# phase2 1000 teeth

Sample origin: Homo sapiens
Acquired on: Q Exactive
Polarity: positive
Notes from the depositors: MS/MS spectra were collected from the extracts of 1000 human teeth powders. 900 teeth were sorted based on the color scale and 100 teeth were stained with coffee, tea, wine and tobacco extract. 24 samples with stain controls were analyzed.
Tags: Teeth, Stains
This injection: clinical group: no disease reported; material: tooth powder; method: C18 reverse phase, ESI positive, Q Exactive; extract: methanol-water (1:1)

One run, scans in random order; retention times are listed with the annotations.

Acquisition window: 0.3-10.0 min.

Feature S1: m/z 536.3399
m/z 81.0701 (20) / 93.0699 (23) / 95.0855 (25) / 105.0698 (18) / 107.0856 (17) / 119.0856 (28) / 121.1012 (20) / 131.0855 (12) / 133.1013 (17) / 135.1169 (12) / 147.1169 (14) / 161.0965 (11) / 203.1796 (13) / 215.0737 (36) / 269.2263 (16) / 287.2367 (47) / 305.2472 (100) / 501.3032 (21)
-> Tentative composition C30H50NO5S+. (p = 0.70). RT = 388 s.
Assigned peaks: 501.3032: C30H45O4S+ | 305.2472: C20H33O2+ | 287.2367: C20H31O+ | 269.2263: C20H29+ | 215.0737: C10H15O3S+ | 203.1796: C15H23+ | 161.0965: C11H13O+ | 147.1169: C11H15+ | 135.1169: C10H15+ | 133.1013: C10H13+ | 131.0855: C10H11+ | 121.1012: C9H13+ | 119.0856: C9H11+ | 107.0856: C8H11+ | 105.0698: C8H9+ | 95.0855: C7H11+ | 93.0699: C7H9+ | 81.0701: C6H9+

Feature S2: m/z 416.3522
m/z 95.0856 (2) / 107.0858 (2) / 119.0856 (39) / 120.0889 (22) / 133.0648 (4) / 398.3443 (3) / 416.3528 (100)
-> Ion formula C27H46NO2+; adduct and structure open. Class: Steroids and steroid derivatives. (p = 1.00). RT = 416 s.
Assigned peaks: 416.3528: C27H46NO2+ (precursor) | 133.0648: C9H9O+ | 119.0856: C9H11+ | 107.0858: C8H11+ | 95.0856: C7H11+

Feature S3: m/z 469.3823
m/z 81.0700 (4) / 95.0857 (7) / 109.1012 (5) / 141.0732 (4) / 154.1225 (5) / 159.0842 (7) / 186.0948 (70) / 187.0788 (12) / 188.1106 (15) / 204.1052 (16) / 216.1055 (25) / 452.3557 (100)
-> The ion is best explained as C27H53N2O2S+. RT = 430 s.
Assigned peaks: 452.3557: C27H50NO2S+ | 216.1055: C10H18NO2S+ | 204.1052: C9H18NO2S+ | 188.1106: C9H18NOS+ | 187.0788: C9H15O2S+ | 186.0948: C9H16NOS+ | 159.0842: C8H15OS+ | 154.1225: C9H16NO+ | 141.0732: C8H13S+ | 109.1012: C8H13+ | 95.0857: C7H11+ | 81.0700: C6H9+

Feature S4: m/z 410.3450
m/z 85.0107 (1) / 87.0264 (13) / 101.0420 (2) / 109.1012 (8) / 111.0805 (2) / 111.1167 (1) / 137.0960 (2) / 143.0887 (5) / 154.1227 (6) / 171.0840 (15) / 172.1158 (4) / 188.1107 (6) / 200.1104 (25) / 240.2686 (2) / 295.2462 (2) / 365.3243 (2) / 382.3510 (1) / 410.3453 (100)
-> Ion C25H48NOS+; neutral C25H47NOS, RDBE 3; structure open. RT = 473 s.
Assigned peaks: 410.3453: C25H48NOS+ (precursor) | 382.3510: C24H48NS+ | 365.3243: C24H45S+ | 295.2462: C19H35S+ | 240.2686: C16H34N+ | 200.1104: C10H18NOS+ | 188.1107: C9H18NOS+ | 172.1158: C9H18NS+ | 171.0840: C9H15OS+ | 154.1227: C9H16NO+ | 143.0887: C8H15S+ | 137.0960: C9H13O+ | 111.1167: C8H15+ | 111.0805: C7H11O+ | 109.1012: C8H13+ | 101.0420: C5H9S+ | 87.0264: C4H7S+ | 85.0107: C4H5S+

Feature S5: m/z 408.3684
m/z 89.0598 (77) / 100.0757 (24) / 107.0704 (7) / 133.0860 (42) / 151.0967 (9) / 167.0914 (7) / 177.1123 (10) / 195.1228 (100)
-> Ion formula C22H50NO5+; adduct and structure open. Class: Organooxygen compounds. (p = 0.99). RT = 383 s.
Assigned peaks: 195.1228: C8H19O5+ | 167.0914: C6H15O5+ | 151.0967: C6H15O4+ | 107.0704: C4H11O3+

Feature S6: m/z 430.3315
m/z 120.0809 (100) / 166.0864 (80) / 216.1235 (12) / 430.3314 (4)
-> C27H44NO3+; most likely C27H43NO3 as [M+H]+. No structure assigned. Class: Carboxylic acids and derivatives. (p = 0.97). RT = 402 s.
Assigned peaks: 430.3314: C27H44NO3+ (precursor) | 166.0864: C9H12NO2+ | 120.0809: C8H10N+

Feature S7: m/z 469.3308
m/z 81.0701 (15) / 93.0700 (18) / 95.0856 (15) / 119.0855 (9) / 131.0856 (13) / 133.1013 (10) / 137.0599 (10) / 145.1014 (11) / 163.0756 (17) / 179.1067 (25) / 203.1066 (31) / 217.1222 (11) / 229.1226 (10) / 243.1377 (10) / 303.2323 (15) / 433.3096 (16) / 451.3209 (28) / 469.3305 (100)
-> Ion formula C30H45O4+; adduct and structure open. (p = 0.97). RT = 395 s.
Assigned peaks: 469.3305: C30H45O4+ (precursor) | 451.3209: C30H43O3+ | 433.3096: C30H41O2+ | 303.2323: C20H31O2+ | 243.1377: C16H19O2+ | 229.1226: C15H17O2+ | 217.1222: C14H17O2+ | 203.1066: C13H15O2+ | 179.1067: C11H15O2+ | 163.0756: C10H11O2+ | 145.1014: C11H13+ | 137.0599: C8H9O2+ | 133.1013: C10H13+ | 131.0856: C10H11+ | 119.0855: C9H11+ | 95.0856: C7H11+ | 93.0700: C7H9+ | 81.0701: C6H9+

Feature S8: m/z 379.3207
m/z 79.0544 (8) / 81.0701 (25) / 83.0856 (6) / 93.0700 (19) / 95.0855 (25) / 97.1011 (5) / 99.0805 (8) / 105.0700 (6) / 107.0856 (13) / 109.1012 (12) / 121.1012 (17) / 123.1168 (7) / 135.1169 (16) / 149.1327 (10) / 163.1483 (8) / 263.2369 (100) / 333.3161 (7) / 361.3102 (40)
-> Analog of FA 18:3;O; mass difference +84.0939, +C6H12. Formula C24H42O3, [M+H]+. Probably C6H12 more (longer chain); the site is not known. The link is tentative. RT = 403 s.
Assigned peaks: 361.3102: C24H41O2+ | 263.2369: C18H31O+ | 163.1483: C12H19+ | 149.1327: C11H17+ | 135.1169: C10H15+ | 123.1168: C9H15+ | 121.1012: C9H13+ | 109.1012: C8H13+ | 107.0856: C8H11+ | 105.0700: C8H9+ | 99.0805: C6H11O+ | 97.1011: C7H13+ | 95.0855: C7H11+ | 93.0700: C7H9+ | 83.0856: C6H11+ | 81.0701: C6H9+ | 79.0544: C6H7+
